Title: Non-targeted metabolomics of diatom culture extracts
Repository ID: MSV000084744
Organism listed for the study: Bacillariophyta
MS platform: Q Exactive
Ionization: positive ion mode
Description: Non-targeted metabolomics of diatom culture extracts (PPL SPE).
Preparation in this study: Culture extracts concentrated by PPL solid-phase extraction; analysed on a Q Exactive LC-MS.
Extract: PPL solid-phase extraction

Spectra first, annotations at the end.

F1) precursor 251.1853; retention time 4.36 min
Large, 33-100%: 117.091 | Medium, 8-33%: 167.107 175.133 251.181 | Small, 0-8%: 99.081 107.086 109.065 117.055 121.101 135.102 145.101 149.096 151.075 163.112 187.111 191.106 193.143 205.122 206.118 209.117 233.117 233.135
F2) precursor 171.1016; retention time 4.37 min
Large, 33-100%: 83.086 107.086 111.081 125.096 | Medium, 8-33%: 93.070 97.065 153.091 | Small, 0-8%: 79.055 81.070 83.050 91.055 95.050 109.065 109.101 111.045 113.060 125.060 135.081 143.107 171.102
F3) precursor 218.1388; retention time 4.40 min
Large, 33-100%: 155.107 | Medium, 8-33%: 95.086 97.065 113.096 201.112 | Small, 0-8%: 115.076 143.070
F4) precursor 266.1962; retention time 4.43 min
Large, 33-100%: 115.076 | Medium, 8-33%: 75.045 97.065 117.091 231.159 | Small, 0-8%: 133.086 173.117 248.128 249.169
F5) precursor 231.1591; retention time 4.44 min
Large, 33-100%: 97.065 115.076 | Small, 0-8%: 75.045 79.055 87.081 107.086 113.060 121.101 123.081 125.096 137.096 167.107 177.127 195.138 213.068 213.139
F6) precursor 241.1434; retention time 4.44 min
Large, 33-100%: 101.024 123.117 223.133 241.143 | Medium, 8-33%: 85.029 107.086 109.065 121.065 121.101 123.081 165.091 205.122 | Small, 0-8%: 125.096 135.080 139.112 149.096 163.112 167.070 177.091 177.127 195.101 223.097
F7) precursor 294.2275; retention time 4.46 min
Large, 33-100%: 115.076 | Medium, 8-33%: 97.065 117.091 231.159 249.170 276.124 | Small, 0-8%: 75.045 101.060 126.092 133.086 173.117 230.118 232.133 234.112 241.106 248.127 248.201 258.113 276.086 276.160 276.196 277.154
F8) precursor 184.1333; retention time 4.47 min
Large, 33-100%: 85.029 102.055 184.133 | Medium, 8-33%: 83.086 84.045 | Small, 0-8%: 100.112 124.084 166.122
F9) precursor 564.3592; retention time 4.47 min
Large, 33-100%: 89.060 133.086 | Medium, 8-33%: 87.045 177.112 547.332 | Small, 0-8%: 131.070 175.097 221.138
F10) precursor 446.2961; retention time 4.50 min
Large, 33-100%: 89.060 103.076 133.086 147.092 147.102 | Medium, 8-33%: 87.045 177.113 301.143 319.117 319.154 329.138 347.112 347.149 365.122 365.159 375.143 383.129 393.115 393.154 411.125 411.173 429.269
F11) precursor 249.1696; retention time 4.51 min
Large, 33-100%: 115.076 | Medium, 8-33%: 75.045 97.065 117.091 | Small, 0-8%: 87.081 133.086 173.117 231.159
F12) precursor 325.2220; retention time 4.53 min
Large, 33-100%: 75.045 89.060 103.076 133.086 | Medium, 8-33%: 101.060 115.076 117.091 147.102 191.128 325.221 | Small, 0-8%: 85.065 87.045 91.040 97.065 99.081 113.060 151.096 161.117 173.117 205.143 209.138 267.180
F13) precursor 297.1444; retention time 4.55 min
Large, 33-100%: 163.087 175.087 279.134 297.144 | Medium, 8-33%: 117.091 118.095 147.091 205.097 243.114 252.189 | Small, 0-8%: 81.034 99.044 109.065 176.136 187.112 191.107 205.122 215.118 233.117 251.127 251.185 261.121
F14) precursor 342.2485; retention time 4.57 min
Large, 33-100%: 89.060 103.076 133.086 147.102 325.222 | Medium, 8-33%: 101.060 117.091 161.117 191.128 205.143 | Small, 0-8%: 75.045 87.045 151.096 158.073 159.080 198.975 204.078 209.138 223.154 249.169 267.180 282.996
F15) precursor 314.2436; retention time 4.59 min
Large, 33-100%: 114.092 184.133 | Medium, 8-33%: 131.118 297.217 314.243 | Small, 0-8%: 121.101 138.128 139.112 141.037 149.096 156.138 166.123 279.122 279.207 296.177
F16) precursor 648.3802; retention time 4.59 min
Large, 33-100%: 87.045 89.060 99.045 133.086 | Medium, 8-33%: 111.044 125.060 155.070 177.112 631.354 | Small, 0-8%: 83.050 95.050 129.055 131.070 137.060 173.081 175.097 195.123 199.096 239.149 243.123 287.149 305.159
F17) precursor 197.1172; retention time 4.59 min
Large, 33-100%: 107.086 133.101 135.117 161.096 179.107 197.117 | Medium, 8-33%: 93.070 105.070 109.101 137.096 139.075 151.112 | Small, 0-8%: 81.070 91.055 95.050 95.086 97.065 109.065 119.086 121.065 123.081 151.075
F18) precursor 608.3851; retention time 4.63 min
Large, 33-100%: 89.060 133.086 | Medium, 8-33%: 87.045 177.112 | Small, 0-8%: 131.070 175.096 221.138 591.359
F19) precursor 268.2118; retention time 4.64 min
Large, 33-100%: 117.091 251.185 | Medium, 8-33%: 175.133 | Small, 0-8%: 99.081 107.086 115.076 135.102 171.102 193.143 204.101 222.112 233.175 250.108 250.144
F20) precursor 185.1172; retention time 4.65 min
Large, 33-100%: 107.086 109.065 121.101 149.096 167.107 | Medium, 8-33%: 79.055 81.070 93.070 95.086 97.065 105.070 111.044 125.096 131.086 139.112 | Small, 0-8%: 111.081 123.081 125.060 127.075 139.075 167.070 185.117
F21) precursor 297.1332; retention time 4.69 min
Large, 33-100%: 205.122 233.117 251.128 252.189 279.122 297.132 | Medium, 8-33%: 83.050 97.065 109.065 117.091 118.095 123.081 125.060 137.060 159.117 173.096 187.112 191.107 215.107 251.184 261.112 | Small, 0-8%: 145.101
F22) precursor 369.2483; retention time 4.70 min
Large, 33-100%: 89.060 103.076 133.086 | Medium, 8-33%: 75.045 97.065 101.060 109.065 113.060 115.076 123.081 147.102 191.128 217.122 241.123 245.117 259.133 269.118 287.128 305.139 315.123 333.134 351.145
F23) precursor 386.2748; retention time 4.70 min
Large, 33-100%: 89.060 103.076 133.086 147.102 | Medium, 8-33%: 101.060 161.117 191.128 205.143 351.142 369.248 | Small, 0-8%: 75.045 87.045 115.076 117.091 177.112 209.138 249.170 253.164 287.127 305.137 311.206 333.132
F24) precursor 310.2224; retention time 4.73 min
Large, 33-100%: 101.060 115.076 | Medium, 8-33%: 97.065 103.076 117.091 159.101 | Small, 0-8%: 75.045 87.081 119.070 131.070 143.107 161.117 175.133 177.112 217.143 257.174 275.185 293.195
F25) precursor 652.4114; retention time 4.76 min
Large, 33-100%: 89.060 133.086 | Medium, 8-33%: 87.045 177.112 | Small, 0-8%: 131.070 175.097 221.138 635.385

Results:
F1 (251.1853): Ion C12H27O5+, likely [M+H]+ of C12H26O5; structure open. Class: Organooxygen compounds.
Annotated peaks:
  99.081 = C6H11O+ loss of C6H16O4
  107.086 = C8H11+ loss of C4H16O5
  109.065 = C7H9O+ loss of C5H18O4
  117.055 = C5H9O3+ loss of C7H18O2
  117.091 = C6H13O2+ loss of C6H14O3
  149.096 = C10H13O+ loss of C2H14O4
  163.112 = C11H15O+ loss of CH12O4
  167.107 = C10H15O2+ loss of C2H12O3
  175.133 = C9H19O3+ loss of C3H8O2
  193.143 = C9H21O4+ loss of C3H6O
F2 (171.1016): Ion formula C9H15O3+; adduct and structure open. Confidence 1.00.
Annotated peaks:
  83.086 = C6H11+ loss of C3H4O3
  93.070 = C7H9+ loss of C2H6O3
  95.050 = C6H7O+ loss of C3H8O2
  97.065 = C6H9O+ loss of C3H6O2
  107.086 = C8H11+ loss of CH2O2 + H2O
  111.081 = C7H11O+ loss of C2H4O2
  125.096 = C8H13O+ loss of CH2O2
  143.107 = C8H15O2+ loss of CO
  153.091 = C9H13O2+ loss of H2O
  171.102 = precursor
F3 (218.1388): Ion C10H20NO4+, likely [M+NH4]+ of C10H16O4; structure open.
Annotated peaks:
  95.086 = C7H11+ loss of C3H9NO4
  97.065 = C6H9O+ loss of C4H11NO3
  113.096 = C7H13O+ loss of C3H7NO3
  115.076 = C6H11O2+ loss of C4H9NO2
  143.070 = C7H11O3+ loss of C3H9NO
  155.107 = C9H15O2+ loss of CH5NO2
  201.112 = C10H17O4+ loss of NH3
F4 (266.1962): Ion C12H28NO5+, likely [M+NH4]+ of C12H24O5; structure open.
Annotated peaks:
  75.045 = C3H7O2+ loss of C9H21NO3
  97.065 = C6H9O+ loss of C6H19NO4
  115.076 = C6H11O2+ loss of C6H17NO3
  117.091 = C6H13O2+ loss of C6H15NO3
  133.086 = C6H13O3+ loss of C6H15NO2
  173.117 = C9H17O3+ loss of C3H11NO2
  231.159 = C12H23O4+ loss of H2O + NH3
F5 (231.1591): Ion formula C12H23O4+; adduct and structure open.
Annotated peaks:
  75.045 = C3H7O2+ loss of C9H16O2
  79.055 = C6H7+ loss of C6H16O4
  87.081 = C5H11O+ loss of C7H12O3
  97.065 = C6H9O+ loss of C6H14O3
  115.076 = C6H11O2+ loss of C6H12O2
  137.096 = C9H13O+ loss of C3H10O3
F6 (241.1434): Ion C13H21O4+, likely [M+H]+ of C13H20O4; structure open. Confidence 0.95.
Annotated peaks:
  85.029 = C4H5O2+ loss of C9H16O2
  101.024 = C4H5O3+ loss of C9H16O
  107.086 = C8H11+ loss of C5H10O4
  109.065 = C7H9O+ loss of C6H12O3
  121.065 = C8H9O+ loss of C5H12O3
  123.117 = C9H15+ loss of C4H6O4
  125.096 = C8H13O+ loss of C5H8O3
  135.080 = C9H11O+ loss of C4H10O3
  139.112 = C9H15O+ loss of C4H6O3
  149.096 = C10H13O+ loss of C3H8O3
  163.112 = C11H15O+ loss of C2H6O3
  165.091 = C10H13O2+ loss of C3H8O2
  167.070 = C9H11O3+ loss of C4H10O
  177.091 = C11H13O2+ loss of C2H8O2
  177.127 = C12H17O+ loss of CH2O2 + H2O
  195.101 = C11H15O3+ loss of C2H6O
  205.122 = C13H17O2+ loss of 2 H2O
  223.133 = C13H19O3+ loss of H2O
  241.143 = precursor
F7 (294.2275): Ion C14H32NO5+, likely [M+NH4]+ of C14H28O5; structure open. Confidence 0.93.
Annotated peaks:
  75.045 = C3H7O2+
  97.065 = C6H9O+ loss of C8H23NO4
  115.076 = C6H11O2+ loss of C8H21NO3
  117.091 = C6H13O2+ loss of C8H19NO3
  133.086 = C6H13O3+ loss of C8H19NO2
  231.159 = C12H23O4+ loss of C2H9NO
  249.170 = C12H25O5+ loss of C2H7N
F8 (184.1333): Ion formula C10H18NO2+; adduct and structure open. Confidence 1.00.
Annotated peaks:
  83.086 = C6H11+ loss of C4H7NO2
  84.045 = C4H6NO+ loss of C6H12O
  85.029 = C4H5O2+ loss of C6H13N
  100.112 = C6H14N+ loss of C4H4O2
  102.055 = C4H8NO2+ loss of C6H10
  184.133 = precursor
F9 (564.3592): C24H50O13, seen as [M+NH4]+. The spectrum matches dodecaethylene glycol, OCCOCCOCCOCCOCCOCCOCCOCCOCCOCCOCCOCCO (MSI level 2).
Annotated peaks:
  87.045 = C4H7O2+
  89.060 = C4H9O2+ (*CCOCCO)
  131.070 = C6H11O3+
  133.086 = C6H13O3+ (*CCOCCOCCO)
  175.097 = C8H15O4+
  177.112 = C8H17O4+ (*CCOCCOCCOCCO)
  221.138 = C10H21O5+ (*CCOCCOCCOCCOCCO)
F10 (446.2961): Ion C19H44NO10+, likely [M+NH4]+ of C19H40O10; structure open. Class: Organooxygen compounds.
Annotated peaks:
  87.045 = C4H7O2+
  89.060 = C4H9O2+
  103.076 = C5H11O2+
  133.086 = C6H13O3+
  147.102 = C7H15O3+
  177.113 = C8H17O4+
Possible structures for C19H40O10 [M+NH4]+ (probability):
  nonaethylene glycol monomethyl ether, COCCOCCOCCOCCOCCOCCOCCOCCOCCO 25%
  not listed 75%
F11 (249.1696): Ion formula C12H25O5+; adduct and structure open.
Annotated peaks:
  75.045 = C3H7O2+ loss of C9H18O3
  97.065 = C6H9O+ loss of C6H16O4
  115.076 = C6H11O2+ loss of C6H14O3
  117.091 = C6H13O2+ loss of C6H12O3
  133.086 = C6H13O3+ loss of C6H12O2
F12 (325.2220): Ion C15H33O7+, likely [M+H]+ of C15H32O7; structure open.
Annotated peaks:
  75.045 = C3H7O2+
  87.045 = C4H7O2+
  89.060 = C4H9O2+
  91.040 = C3H7O3+
  97.065 = C6H9O+
  99.081 = C6H11O+
  101.060 = C5H9O2+
  103.076 = C5H11O2+
  113.060 = C6H9O2+
  115.076 = C6H11O2+
  117.091 = C6H13O2+
  133.086 = C6H13O3+ loss of C9H20O4
  147.102 = C7H15O3+ loss of C8H18O4
  161.117 = C8H17O3+ loss of C7H16O4
  173.117 = C9H17O3+ loss of C6H16O4
  191.128 = C9H19O4+ loss of C6H14O3
  209.138 = C9H21O5+ loss of C6H12O2
  325.221 = precursor
F13 (297.1444): Ion C14H21N2O5+, likely [M+H]+ of C14H20N2O5; structure open. Confidence 0.94.
Annotated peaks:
  81.034 = C5H5O+
  99.044 = C5H7O2+ loss of C9H14N2O3
  117.091 = C6H13O2+ loss of C8H8N2O3
  147.091 = C9H11N2+ loss of C5H10O5
  163.087 = C9H11N2O+ loss of C5H10O4
  175.087 = C10H11N2O+ loss of C4H10O4
  191.107 = C12H15O2+ loss of C2H6N2O3
  205.097 = C11H13N2O2+ loss of C3H8O3
  205.122 = C13H17O2+ loss of CH4N2O3
  215.118 = C13H15N2O+ loss of CH6O4
  243.114 = C14H15N2O2+ loss of 3 H2O
  279.134 = C14H19N2O4+ loss of H2O
  297.144 = precursor
Possible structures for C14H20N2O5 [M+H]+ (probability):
  Cc1cc2[nH]c(=O)n(CC(O)C(O)C(O)CO)c2cc1C (in silico) 16%
  not listed 84%
F14 (342.2485): Ion C15H36NO7+, likely [M+NH4]+ of C15H32O7; structure open. Class: Organooxygen compounds.
Annotated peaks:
  75.045 = C3H7O2+
  87.045 = C4H7O2+
  89.060 = C4H9O2+
  101.060 = C5H9O2+
  103.076 = C5H11O2+
  117.091 = C6H13O2+
  133.086 = C6H13O3+
  147.102 = C7H15O3+ loss of C8H21NO4
  151.096 = C6H15O4+ loss of C9H21NO3
  159.080 = C11H11O+ loss of C4H25NO6
  161.117 = C8H17O3+ loss of C7H19NO4
  209.138 = C9H21O5+ loss of C6H15NO2
F15 (314.2436): Ion C16H32N3O3+, likely [M+H]+ of C16H31N3O3; structure open.
Annotated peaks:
  114.092 = C6H12NO+
  131.118 = C6H15N2O+ loss of C10H17NO2
  184.133 = C10H18NO2+ loss of C6H14N2O
  314.243 = precursor
F16 (648.3802): Ion C28H58NO15+, likely [M+NH4]+ of C28H54O15; structure open. Confidence 0.97.
Annotated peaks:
  83.050 = C5H7O+
  87.045 = C4H7O2+
  89.060 = C4H9O2+
  95.050 = C6H7O+
  99.045 = C5H7O2+
  111.044 = C6H7O2+
  125.060 = C7H9O2+
  129.055 = C6H9O3+
  131.070 = C6H11O3+
  133.086 = C6H13O3+
  137.060 = C8H9O2+
  155.070 = C8H11O3+
  173.081 = C8H13O4+
  177.112 = C8H17O4+
  199.096 = C10H15O4+
  631.354 = C28H55O15+ loss of NH3
Possible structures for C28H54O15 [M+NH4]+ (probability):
  OCCOCCOCCOCCOCCOCCOC1COC2C(OCCOCCOCCOCCOCCO)COC12 (in silico) 14%
  not listed 86%
F17 (197.1172): Level 2: Loliolide | C11H16O3 | [M+H]+ | CC1(C)CC(O)CC2(C)OC(=O)C=C12. Belongs to Organoheterocyclic compounds / Benzofurans.
Annotated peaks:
  81.070 = C6H9+ loss of C5H8O3
  91.055 = C7H7+ loss of C4H10O3
  93.070 = C7H9+ loss of C4H8O3
  95.050 = C6H7O+ loss of C5H10O2
  95.086 = C7H11+ loss of C4H6O3
  105.070 = C8H9+ loss of C3H8O3
  107.086 = C8H11+ loss of C3H6O3
  109.065 = C7H9O+ loss of C4H8O2
  109.101 = C8H13+ loss of C3H4O3
  119.086 = C9H11+ loss of C2H6O3
  121.065 = C8H9O+ loss of C3H8O2
  133.101 = C10H13+ loss of CH2O2 + H2O
  135.117 = C10H15+ loss of CH2O3
  137.096 = C9H13O+ loss of C2H4O2
  151.075 = C9H11O2+ loss of C2H6O
  151.112 = C10H15O+ loss of CH2O2
  161.096 = C11H13O+ loss of 2 H2O
  179.107 = C11H15O2+ loss of H2O
  197.117 = precursor
F18 (608.3851): [M+NH4]+ of C26H54O14. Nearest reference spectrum HO-PEG13-OH, OCCOCCOCCOCCOCCOCCOCCOCCOCCOCCOCCOCCOCCO; the fit is partial, so an isomer is as likely.
Annotated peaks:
  87.045 = C4H7O2+
  89.060 = C4H9O2+
  133.086 = C6H13O3+
  177.112 = C8H17O4+
  221.138 = C10H21O5+
F19 (268.2118): Ion C12H30NO5+, likely [M+NH4]+ of C12H26O5; structure open. Class: Organooxygen compounds.
Annotated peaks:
  99.081 = C6H11O+ loss of C6H19NO4
  117.091 = C6H13O2+ loss of C6H17NO3
  135.102 = C6H15O3+ loss of C6H15NO2
  175.133 = C9H19O3+ loss of C3H11NO2
  193.143 = C9H21O4+ loss of C3H9NO
  251.185 = C12H27O5+ loss of NH3
Possible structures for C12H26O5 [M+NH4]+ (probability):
  3-[3-[3-(3-hydroxypropoxy)propoxy]propoxy]propan-1-ol, OCCCOCCCOCCCOCCCO 22%
  CC(O)COCC(C)OC(C)COCC(C)O 10%
  CC(O)COC(C)COCC(C)OCC(C)O 3%
  not listed 65%
F20 (185.1172): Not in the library, but it fragments like Loliolide (CC1(C)CC(O)CC2(C)OC(=O)C=C12) offset by -12.0000 = -C. Formula C10H16O3, [M+H]+. The formula is firmer than the structure.
Annotated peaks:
  79.055 = C6H7+ loss of C4H10O3
  81.070 = C6H9+ loss of C4H8O3
  93.070 = C7H9+ loss of C3H8O3
  95.086 = C7H11+ loss of C3H6O3
  97.065 = C6H9O+ loss of C4H8O2
  105.070 = C8H9+ loss of C2H8O3
  107.086 = C8H11+ loss of C2H6O3
  109.065 = C7H9O+ loss of C3H8O2
  111.044 = C6H7O2+ loss of C4H10O
  111.081 = C7H11O+ loss of C3H6O2
  125.060 = C7H9O2+ loss of C3H8O
  125.096 = C8H13O+ loss of C2H4O2
  131.086 = C10H11+ loss of 3 H2O
  139.075 = C8H11O2+ loss of C2H6O
  139.112 = C9H15O+ loss of CH2O2
  149.096 = C10H13O+ loss of 2 H2O
  167.107 = C10H15O2+ loss of H2O
  185.117 = precursor
F21 (297.1332): Ion C15H21O6+, likely [M+H]+ of C15H20O6; structure open.
Annotated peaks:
  83.050 = C5H7O+
  97.065 = C6H9O+
  109.065 = C7H9O+ loss of C8H12O5
  117.091 = C6H13O2+ loss of C9H8O4
  125.060 = C7H9O2+ loss of C8H12O4
  137.060 = C8H9O2+ loss of C7H12O4
  145.101 = C11H13+ loss of C4H8O6
  159.117 = C12H15+ loss of C3H6O6
  173.096 = C12H13O+ loss of C3H8O5
  187.112 = C13H15O+ loss of C2H6O5
  191.107 = C12H15O2+ loss of C3H6O4
  205.122 = C13H17O2+ loss of C2H4O4
  215.107 = C14H15O2+ loss of CH6O4
  233.117 = C14H17O3+ loss of CH2O2 + H2O
  251.128 = C14H19O4+ loss of CH2O2
  297.132 = precursor
F22 (369.2483): Ion C17H37O8+, likely [M+H]+ of C17H36O8; structure open. Class: Organooxygen compounds. Confidence 0.95.
Annotated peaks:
  75.045 = C3H7O2+
  89.060 = C4H9O2+
  97.065 = C6H9O+
  101.060 = C5H9O2+
  103.076 = C5H11O2+
  109.065 = C7H9O+
  113.060 = C6H9O2+
  115.076 = C6H11O2+
  133.086 = C6H13O3+
  147.102 = C7H15O3+
  191.128 = C9H19O4+ loss of C8H18O4
F23 (386.2748): Ion C17H40NO8+, likely [M+NH4]+ of C17H36O8; structure open. Class: Organooxygen compounds.
Annotated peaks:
  75.045 = C3H7O2+
  87.045 = C4H7O2+
  89.060 = C4H9O2+
  101.060 = C5H9O2+
  103.076 = C5H11O2+
  133.086 = C6H13O3+
  147.102 = C7H15O3+
  161.117 = C8H17O3+
  177.112 = C8H17O4+
  191.128 = C9H19O4+ loss of C8H21NO4
  205.143 = C10H21O4+ loss of C7H19NO4
  209.138 = C9H21O5+ loss of C8H19NO3
  253.164 = C11H25O6+ loss of C6H15NO2
F24 (310.2224): Ion C14H32NO6+, likely [M+NH4]+ of C14H28O6; structure open. Confidence 0.97.
Annotated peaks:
  97.065 = C6H9O+
  101.060 = C5H9O2+
  103.076 = C5H11O2+
  115.076 = C6H11O2+ loss of C8H21NO4
  117.091 = C6H13O2+ loss of C8H19NO4
  159.101 = C8H15O3+ loss of C6H17NO3
  177.112 = C8H17O4+ loss of C6H15NO2
  217.143 = C11H21O4+ loss of C3H11NO2
F25 (652.4114): [M+NH4]+ of C28H58O15. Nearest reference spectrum HO-PEG14-OH, OCCOCCOCCOCCOCCOCCOCCOCCOCCOCCOCCOCCOCCOCCO; the fit is partial, so an isomer is as likely.
Annotated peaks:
  87.045 = C4H7O2+
  89.060 = C4H9O2+
  131.070 = C6H11O3+
  133.086 = C6H13O3+
  175.097 = C8H15O4+
  177.112 = C8H17O4+
  221.138 = C10H21O5+
  635.385 = C28H59O15+ loss of NH3
